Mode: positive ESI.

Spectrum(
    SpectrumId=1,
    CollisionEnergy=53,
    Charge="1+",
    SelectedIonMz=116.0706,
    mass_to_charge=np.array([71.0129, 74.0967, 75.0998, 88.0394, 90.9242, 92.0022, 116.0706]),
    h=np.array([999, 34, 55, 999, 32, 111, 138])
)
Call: C5H10NO2+; most likely C5H9NO2 as [M+H]+. No structure assigned. (p = 0.91). RT 5.3 min.
Chance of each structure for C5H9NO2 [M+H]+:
  3-ethoxyprop-2-enamide, CCOC=CC(N)=O: 10%
  none of these: 90%

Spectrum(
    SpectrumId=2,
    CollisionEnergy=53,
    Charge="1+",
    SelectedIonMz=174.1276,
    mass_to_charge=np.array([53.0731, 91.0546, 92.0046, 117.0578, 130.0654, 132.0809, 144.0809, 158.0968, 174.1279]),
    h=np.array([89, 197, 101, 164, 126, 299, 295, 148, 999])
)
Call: C12H16N+; most likely C12H15N as [M+H]+. No structure assigned. (p = 0.80). RT 5.4 min.

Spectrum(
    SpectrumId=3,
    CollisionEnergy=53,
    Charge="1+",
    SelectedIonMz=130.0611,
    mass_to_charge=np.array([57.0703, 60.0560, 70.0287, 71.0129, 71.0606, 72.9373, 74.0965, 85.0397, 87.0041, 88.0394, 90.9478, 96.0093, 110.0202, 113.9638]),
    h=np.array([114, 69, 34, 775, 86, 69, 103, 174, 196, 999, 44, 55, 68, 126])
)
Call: C4H8N3O2+; most likely C4H7N3O2 as [M+H]+. No structure assigned. (p = 0.95). RT 5.5 min.

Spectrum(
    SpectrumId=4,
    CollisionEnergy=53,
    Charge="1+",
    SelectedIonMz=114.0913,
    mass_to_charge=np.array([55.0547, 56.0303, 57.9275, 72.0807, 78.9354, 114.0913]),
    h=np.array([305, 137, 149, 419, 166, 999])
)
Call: Composition C6H12NO+; not identified further. (p = 0.99). RT 5.6 min.
Chance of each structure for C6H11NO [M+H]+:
  1-(2,3-dimethylaziridin-1-yl)ethanone, CC(=O)N1C(C)C1C: 34%
  N-acetylpyrrolidine, CC(=O)N1CCCC1: 22%
  none of these: 44%

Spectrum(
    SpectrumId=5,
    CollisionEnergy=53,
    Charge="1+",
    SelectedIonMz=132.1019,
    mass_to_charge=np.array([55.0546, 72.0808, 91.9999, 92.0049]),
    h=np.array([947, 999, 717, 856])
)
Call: Composition C6H14NO2+; not identified further. Likely class: Carboxylic acids and derivatives. (p = 0.99). RT 5.6 min.
Chance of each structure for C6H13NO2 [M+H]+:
  beta-Homovaline, CC(C)C(N)CC(=O)O: 18%
  Valine methyl ester, COC(=O)C(N)C(C)C: 8%
  3-Aminocaproic acid, CCCC(N)CC(=O)O: 4%
  none of these: 70%

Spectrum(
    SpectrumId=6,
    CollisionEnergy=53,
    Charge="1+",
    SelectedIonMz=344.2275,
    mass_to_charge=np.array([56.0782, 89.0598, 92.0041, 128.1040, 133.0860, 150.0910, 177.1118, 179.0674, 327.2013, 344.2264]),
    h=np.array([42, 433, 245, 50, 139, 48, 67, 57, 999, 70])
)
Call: C14H30O8, seen as [M+NH4]+; assigned to heptaethylene glycol, OCCOCCOCCOCCOCCOCCOCCO. Likely class: Organooxygen compounds. (p = 0.93). RT 5.7 min.
Chance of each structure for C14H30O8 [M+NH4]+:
  heptaethylene glycol, OCCOCCOCCOCCOCCOCCOCCO: 93%
  none of these: 7%

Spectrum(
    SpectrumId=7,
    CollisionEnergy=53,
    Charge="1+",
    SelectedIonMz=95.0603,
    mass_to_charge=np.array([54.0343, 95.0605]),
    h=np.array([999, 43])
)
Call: Composition C5H7N2+; not identified further. (p = 1.00). RT 5.7 min.

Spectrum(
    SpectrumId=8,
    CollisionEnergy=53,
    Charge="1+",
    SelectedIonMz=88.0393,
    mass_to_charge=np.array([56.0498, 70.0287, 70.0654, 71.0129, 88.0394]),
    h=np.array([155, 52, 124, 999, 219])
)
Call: Composition C3H6NO2+; not identified further. (p = 1.00). RT 5.7 min.

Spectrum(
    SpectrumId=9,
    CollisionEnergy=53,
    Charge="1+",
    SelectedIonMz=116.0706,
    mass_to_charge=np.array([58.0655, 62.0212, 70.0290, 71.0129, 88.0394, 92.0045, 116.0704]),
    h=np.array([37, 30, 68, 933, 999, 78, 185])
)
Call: Composition C5H10NO2+; not identified further. (p = 1.00). RT 5.7 min.

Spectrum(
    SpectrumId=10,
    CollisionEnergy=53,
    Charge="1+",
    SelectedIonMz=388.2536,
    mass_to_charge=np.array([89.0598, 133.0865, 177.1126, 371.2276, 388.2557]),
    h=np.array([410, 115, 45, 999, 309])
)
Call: Octaethylene glycol, OCCOCCOCCOCCOCCOCCOCCOCCO or a close isomer (C16H34O9, [M+NH4]+). Likely class: Organooxygen compounds. (p = 0.94). RT 5.7 min.
Chance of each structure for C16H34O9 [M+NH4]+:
  Octaethylene glycol, OCCOCCOCCOCCOCCOCCOCCOCCO: 46%
  none of these: 54%

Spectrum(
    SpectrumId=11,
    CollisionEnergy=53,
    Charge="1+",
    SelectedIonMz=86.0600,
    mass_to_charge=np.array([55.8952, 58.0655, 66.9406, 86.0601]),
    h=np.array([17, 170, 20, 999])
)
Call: Composition C4H8NO+; not identified further. (p = 0.96). RT 5.8 min.
Chance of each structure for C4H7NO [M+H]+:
  1,3-dimethylaziridin-2-one, CC1C(=O)N1C: 13%
  3-ethylaziridin-2-one, CCC1NC1=O: 6%
  3,3-dimethylaziridin-2-one, CC1(C)NC1=O: 4%
  none of these: 77%

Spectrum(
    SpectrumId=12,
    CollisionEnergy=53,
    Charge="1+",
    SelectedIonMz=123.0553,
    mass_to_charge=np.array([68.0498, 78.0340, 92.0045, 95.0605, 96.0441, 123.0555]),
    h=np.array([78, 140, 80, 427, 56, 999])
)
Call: C6H7N2O+; most likely C6H6N2O as [M+H]+. No structure assigned. (p = 0.91). RT 5.8 min.

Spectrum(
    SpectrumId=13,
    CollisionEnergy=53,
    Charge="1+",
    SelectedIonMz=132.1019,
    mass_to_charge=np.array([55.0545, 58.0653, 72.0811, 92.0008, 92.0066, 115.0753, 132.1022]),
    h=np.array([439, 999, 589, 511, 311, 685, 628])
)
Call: Composition C6H14NO2+; not identified further. (p = 0.98). RT 6.0 min.

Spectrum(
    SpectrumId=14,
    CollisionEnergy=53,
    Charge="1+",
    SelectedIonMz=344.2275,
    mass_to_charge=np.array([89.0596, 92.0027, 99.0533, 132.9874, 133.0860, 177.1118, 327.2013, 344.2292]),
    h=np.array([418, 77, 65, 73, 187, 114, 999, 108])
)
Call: heptaethylene glycol, OCCOCCOCCOCCOCCOCCOCCO or a close isomer (C14H30O8, [M+NH4]+). Likely class: Organooxygen compounds. (p = 0.93). RT 6.0 min.
Chance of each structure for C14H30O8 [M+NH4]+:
  heptaethylene glycol, OCCOCCOCCOCCOCCOCCOCCO: 46%
  none of these: 54%

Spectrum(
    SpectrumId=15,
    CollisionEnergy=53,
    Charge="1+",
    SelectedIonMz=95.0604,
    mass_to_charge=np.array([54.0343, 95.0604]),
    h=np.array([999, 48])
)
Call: Composition C5H7N2+; not identified further. (p = 1.00). RT 6.1 min.

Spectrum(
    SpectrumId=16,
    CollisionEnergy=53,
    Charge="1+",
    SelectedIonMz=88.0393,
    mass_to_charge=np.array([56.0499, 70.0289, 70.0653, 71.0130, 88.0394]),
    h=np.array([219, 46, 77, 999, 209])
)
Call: Composition C3H6NO2+; not identified further. (p = 1.00). RT 6.1 min.

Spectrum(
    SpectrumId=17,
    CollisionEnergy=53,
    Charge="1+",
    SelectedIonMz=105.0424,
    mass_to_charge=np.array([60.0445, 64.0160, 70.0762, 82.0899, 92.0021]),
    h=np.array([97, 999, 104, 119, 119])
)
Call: Composition C4H6N2Na+; not identified further. Another ion of the same compound would help confirm this. (p = 0.91). RT 6.1 min.

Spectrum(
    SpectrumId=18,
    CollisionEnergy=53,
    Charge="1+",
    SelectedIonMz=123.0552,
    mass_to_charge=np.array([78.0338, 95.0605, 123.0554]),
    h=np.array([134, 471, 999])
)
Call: C6H7N2O+; most likely C6H6N2O as [M+H]+. No structure assigned. (p = 0.91). RT 6.2 min.

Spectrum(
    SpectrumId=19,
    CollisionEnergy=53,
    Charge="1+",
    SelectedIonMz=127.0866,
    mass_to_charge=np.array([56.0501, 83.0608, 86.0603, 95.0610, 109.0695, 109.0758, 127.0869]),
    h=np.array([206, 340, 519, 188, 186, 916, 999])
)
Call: Composition C6H11N2O+; not identified further. (p = 1.00). RT 6.3 min.

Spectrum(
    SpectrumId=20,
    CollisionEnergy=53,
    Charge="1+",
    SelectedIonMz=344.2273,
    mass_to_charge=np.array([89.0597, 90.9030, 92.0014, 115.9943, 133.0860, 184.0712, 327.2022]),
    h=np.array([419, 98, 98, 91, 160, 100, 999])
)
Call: C14H30O8, seen as [M+NH4]+; assigned to heptaethylene glycol, OCCOCCOCCOCCOCCOCCOCCO. Likely class: Organooxygen compounds. (p = 0.93). RT 6.4 min.
Chance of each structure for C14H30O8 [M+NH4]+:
  heptaethylene glycol, OCCOCCOCCOCCOCCOCCOCCO: 93%
  none of these: 7%

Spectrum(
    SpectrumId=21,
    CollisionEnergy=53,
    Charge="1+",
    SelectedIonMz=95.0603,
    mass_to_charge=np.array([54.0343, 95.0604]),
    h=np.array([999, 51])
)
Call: Composition C5H7N2+; not identified further. (p = 1.00). RT 6.5 min.

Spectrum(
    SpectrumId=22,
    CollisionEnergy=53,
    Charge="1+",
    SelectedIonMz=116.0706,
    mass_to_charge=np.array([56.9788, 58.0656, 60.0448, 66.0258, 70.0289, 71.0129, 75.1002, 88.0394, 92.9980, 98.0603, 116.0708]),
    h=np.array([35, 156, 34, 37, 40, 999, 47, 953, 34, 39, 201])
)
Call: Composition C5H10NO2+; not identified further. (p = 1.00). RT 6.5 min.

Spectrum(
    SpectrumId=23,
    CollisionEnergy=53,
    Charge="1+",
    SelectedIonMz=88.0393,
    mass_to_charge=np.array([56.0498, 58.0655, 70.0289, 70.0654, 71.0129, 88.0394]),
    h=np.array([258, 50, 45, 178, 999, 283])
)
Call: Composition C3H6NO2+; not identified further. (p = 1.00). RT 6.5 min.

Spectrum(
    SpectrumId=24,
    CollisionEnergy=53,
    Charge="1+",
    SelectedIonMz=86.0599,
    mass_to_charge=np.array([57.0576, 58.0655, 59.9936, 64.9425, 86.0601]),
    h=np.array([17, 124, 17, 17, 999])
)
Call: Composition C4H8NO+; not identified further. (p = 0.96). RT 6.5 min.
Chance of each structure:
  1,3-dimethylaziridin-2-one, CC1C(=O)N1C as [M+H]+: 9%
  3-ethylaziridin-2-one, CCC1NC1=O as [M+H]+: 4%
  1,1-dimethylaziridin-1-ium-2-one, C[N+]1(C)CC1=O as [M]+: 3%
  none of these: 84%

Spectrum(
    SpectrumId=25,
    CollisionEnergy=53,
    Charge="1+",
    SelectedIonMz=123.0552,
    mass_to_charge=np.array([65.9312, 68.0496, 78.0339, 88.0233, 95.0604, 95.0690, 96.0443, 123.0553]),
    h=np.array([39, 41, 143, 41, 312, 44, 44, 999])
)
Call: C6H7N2O+; most likely C6H6N2O as [M+H]+. No structure assigned. (p = 0.88). RT 6.6 min.

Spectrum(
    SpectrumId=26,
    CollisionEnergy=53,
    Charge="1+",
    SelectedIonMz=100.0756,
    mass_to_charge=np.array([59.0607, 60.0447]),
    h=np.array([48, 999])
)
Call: Composition C5H10NO+; not identified further. (p = 0.99). RT 6.6 min.

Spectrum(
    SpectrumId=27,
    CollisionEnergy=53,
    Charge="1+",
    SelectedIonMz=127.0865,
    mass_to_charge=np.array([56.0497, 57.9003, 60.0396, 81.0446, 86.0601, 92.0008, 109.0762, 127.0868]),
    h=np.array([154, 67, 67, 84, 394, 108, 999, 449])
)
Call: Composition C6H11N2O+; not identified further. (p = 0.99). RT 6.7 min.

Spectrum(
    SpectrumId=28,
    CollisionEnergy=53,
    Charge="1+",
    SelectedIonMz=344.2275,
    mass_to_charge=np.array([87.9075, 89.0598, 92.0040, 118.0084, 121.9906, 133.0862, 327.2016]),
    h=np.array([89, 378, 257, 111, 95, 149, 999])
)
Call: C14H30O8, seen as [M+NH4]+; assigned to heptaethylene glycol, OCCOCCOCCOCCOCCOCCOCCO. Likely class: Organooxygen compounds. (p = 0.93). RT 6.8 min.
Chance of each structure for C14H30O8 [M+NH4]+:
  heptaethylene glycol, OCCOCCOCCOCCOCCOCCOCCO: 93%
  none of these: 7%

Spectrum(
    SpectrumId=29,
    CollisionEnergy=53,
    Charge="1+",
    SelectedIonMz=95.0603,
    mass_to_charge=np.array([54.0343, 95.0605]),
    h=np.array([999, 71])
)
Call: Composition C5H7N2+; not identified further. (p = 1.00). RT 6.8 min.

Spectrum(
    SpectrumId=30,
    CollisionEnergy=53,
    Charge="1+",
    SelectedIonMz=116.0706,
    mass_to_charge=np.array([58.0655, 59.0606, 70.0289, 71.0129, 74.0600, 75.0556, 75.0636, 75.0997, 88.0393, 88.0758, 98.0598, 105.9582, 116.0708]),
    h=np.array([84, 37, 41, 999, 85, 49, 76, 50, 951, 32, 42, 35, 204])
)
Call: Composition C5H10NO2+; not identified further. (p = 1.00). RT 6.8 min.

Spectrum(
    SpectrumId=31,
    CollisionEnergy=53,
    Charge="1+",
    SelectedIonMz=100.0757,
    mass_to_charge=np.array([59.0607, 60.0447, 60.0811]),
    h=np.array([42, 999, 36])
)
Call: Composition C5H10NO+; not identified further. (p = 1.00). RT 7.1 min.

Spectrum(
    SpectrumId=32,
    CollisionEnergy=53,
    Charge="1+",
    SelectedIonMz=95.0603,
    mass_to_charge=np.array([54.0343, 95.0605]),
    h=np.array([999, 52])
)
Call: Composition C5H7N2+; not identified further. (p = 1.00). RT 7.2 min.

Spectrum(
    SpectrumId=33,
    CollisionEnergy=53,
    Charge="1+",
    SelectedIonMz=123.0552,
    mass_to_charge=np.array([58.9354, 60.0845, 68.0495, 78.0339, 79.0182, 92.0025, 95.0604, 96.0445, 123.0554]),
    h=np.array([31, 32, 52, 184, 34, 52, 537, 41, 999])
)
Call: C6H7N2O+; most likely C6H6N2O as [M+H]+. No structure assigned. (p = 0.90). RT 7.3 min.

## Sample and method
Mass spectrometer: Thermo Q Exactive Orbitrap
Study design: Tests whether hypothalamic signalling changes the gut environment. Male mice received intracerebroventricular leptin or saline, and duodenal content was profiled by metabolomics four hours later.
Sample: run type: blank
Dataset: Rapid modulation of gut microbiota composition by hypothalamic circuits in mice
